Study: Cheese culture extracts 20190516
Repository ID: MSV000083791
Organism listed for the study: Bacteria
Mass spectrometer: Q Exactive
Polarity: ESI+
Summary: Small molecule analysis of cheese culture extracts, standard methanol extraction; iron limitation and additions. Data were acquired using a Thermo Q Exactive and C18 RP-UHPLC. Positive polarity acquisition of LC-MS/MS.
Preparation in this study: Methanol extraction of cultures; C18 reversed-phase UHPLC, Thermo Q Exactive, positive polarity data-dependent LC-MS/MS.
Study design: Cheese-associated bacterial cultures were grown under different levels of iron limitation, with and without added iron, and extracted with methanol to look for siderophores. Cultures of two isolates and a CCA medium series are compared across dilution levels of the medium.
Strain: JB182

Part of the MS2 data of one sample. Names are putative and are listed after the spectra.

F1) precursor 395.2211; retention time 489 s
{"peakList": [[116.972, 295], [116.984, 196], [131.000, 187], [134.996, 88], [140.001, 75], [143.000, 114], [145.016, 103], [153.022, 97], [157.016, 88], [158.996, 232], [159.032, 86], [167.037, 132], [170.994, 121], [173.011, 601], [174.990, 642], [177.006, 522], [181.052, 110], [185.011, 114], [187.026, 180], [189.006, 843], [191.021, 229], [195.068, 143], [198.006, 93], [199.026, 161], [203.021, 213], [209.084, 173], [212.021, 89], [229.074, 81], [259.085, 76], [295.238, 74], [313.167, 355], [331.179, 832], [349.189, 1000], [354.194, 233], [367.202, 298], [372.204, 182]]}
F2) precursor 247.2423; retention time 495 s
{"peakList": [[55.055, 56, "C4H7+"], [57.070, 92, "C4H9+"], [67.055, 189, "C5H7+"], [69.070, 126, "C5H9+"], [71.086, 23, "C5H11+"], [72.081, 16], [79.054, 129, "C6H7+"], [81.070, 370, "C6H9+"], [83.086, 113, "C6H11+"], [85.101, 20], [93.070, 335, "C7H9+"], [95.086, 377, "C7H11+"], [97.101, 71, "C7H13+"], [107.086, 355, "C8H11+"], [109.101, 232, "C8H13+"], [120.081, 24], [121.101, 526, "C9H13+"], [123.117, 118, "C9H15+"], [124.087, 232], [135.117, 494, "C10H15+"], [137.132, 44, "C10H17+"], [149.133, 345, "C11H17+ (C7H14 lost)"], [151.148, 46, "C11H19+ (C7H12 lost)"], [163.148, 264, "C12H19+ (C6H12 lost)"], [165.164, 58, "C12H21+ (C6H10 lost)"], [177.164, 148, "C13H21+ (C5H10 lost)"], [191.180, 105, "C14H23+ (C4H8 lost)"], [205.195, 54, "C15H25+ (C3H6 lost)"], [219.211, 24, "C16H27+ (C2H4 lost)"], [247.242, 1000, "C18H31+ precursor"]]}
F3) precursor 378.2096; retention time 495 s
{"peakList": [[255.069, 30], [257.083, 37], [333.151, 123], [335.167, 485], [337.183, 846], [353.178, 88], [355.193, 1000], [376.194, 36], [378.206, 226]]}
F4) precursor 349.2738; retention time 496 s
{"peakList": [[57.070, 21, "C4H9+"], [67.055, 21, "C5H7+"], [69.070, 50, "C5H9+"], [71.049, 19, "C4H7O+"], [71.086, 17, "C5H11+"], [81.070, 72, "C6H9+"], [83.086, 34, "C6H11+"], [93.070, 28, "C7H9+"], [95.086, 56, "C7H11+"], [97.065, 15, "C6H9O+"], [99.081, 17, "C6H11O+"], [105.070, 16, "C8H9+"], [107.086, 35, "C8H11+"], [109.065, 23, "C7H9O+"], [109.101, 19, "C8H13+"], [119.086, 35, "C9H11+"], [121.101, 32, "C9H13+"], [123.081, 194, "C8H11O+"], [123.117, 26, "C9H15+"], [133.101, 24, "C10H13+"], [135.081, 26, "C9H11O+"], [137.096, 21, "C9H13O+"], [149.133, 28, "C11H17+"], [161.134, 19, "C12H17+"], [177.127, 26, "C12H17O+"], [178.131, 41], [179.143, 252, "C12H19O+"], [206.163, 18], [281.212, 18, "C17H29O3+ (C5H8 lost)"], [289.252, 20, "C20H33O+ (C2H4O2 lost)"], [293.212, 175, "C18H29O3+ (C4H8 lost)"], [303.269, 28, "C21H35O+ (CH2O2 lost)"], [308.221, 74], [320.230, 56], [331.263, 102, "C22H35O2+ (H2O lost)"], [349.274, 1000, "C22H37O3+ precursor"]]}
F5) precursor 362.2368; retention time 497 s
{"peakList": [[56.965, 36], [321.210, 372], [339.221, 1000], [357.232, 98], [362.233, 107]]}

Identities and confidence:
F1 (395.2211): Not annotated.
F2 (247.2423): Ion formula C18H31+; adduct and structure open.
F3 (378.2096): Not annotated.
F4 (349.2738): Ion formula C22H37O3+; adduct and structure open.
F5 (362.2368): Unassigned.
